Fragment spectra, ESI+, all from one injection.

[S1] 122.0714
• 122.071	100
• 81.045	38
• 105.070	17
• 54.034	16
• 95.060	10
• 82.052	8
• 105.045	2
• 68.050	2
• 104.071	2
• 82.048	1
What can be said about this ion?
Composition C6H8N3+; not identified further. tR 9.5 min.
Peaks:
  122.071: precursor
  105.045: C6H5N2+ (loss of NH3)
  95.060: C5H7N2+ (loss of HCN)
  81.045: C4H5N2+ (loss of C2H3N)
  68.050: C4H6N+ (loss of C2H2N2)
  54.034: C3H4N+ (loss of C3H4N2)

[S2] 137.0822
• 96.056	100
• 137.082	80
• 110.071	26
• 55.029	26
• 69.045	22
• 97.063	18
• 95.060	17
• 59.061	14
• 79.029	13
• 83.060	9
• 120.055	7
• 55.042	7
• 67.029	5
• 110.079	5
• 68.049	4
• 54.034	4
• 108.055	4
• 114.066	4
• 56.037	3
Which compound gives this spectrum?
Composition C6H9N4+; not identified further. tR 9.5 min.
Peaks:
  137.082: precursor
  120.055: C6H6N3+ (loss of NH3)
  110.071: C5H8N3+ (loss of HCN)
  96.056: C4H6N3+ (loss of C2H3N)
  95.060: C5H7N2+ (loss of CH2N2)
  83.060: C4H7N2+ (loss of C2H2N2)
  79.029: C4H3N2+ (loss of C2H6N2)
  69.045: C3H5N2+ (loss of C3H4N2)
  68.049: C4H6N+ (loss of C2H3N3)
  67.029: C3H3N2+ (loss of C3H6N2)
  59.061: C2H7N2+ (loss of C4H2N2)
  55.029: C2H3N2+ (loss of C4H6N2)
  54.034: C3H4N+ (loss of C3H5N3)

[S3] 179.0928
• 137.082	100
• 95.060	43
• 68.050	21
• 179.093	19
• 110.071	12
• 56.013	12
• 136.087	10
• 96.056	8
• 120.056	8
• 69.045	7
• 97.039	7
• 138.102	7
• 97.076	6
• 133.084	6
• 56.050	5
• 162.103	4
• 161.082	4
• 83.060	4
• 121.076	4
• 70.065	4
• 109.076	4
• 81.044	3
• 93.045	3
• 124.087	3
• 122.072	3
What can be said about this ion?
Composition C8H11N4O+; not identified further. tR 9.5 min.
Peaks:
  179.093: precursor
  161.082: C8H9N4+ (loss of H2O)
  137.082: C6H9N4+ (loss of C2H2O)
  136.087: C7H10N3+ (loss of HNCO)
  120.056: C6H6N3+ (loss of C2H5NO)
  110.071: C5H8N3+ (loss of C3H3NO)
  97.076: C5H9N2+ (loss of C3H2N2O)
  97.039: C4H5N2O+ (loss of C4H6N2)
  96.056: C4H6N3+ (loss of C4H5NO)
  95.060: C5H7N2+ (loss of C3H4N2O)
  83.060: C4H7N2+ (loss of C4H4N2O)
  69.045: C3H5N2+
  68.050: C4H6N+
  56.050: C3H6N+
  56.013: C2H2NO+

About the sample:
Source: Mus musculus
MS platform: Q Exactive
Study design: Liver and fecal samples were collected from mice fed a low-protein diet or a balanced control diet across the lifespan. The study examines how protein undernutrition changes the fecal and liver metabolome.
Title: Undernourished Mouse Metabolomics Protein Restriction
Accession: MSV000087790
